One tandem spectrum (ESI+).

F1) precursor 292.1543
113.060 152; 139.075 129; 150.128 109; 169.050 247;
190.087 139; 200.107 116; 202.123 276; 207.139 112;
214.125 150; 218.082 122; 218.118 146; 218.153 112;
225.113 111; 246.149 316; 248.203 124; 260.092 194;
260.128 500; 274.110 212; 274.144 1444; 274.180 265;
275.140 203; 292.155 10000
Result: Composition C16H22NO4+; not identified further. RT 3.8 min.
Annotated peaks: m/z 292.155 precursor; m/z 274.144 C16H20NO3+; m/z 260.128 C15H18NO3+; m/z 246.149 C15H20NO2+; m/z 225.113 C12H17O4+; m/z 218.118 C13H16NO2+; m/z 218.082 C12H12NO3+; m/z 207.139 C13H19O2+; m/z 202.123 C13H16NO+; m/z 200.107 C13H14NO+; m/z 190.087 C11H12NO2+; m/z 169.050 C8H9O4+; m/z 150.128 C10H16N+; m/z 139.075 C8H11O2+; m/z 113.060 C6H9O2+

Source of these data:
Source given for the study: environmental samples
Instrument: Q Exactive
Material: seawater dissolved organic matter
Setting: surface seawater, pier
Method: acidic mobile phase
Dataset: 2D-DOM I
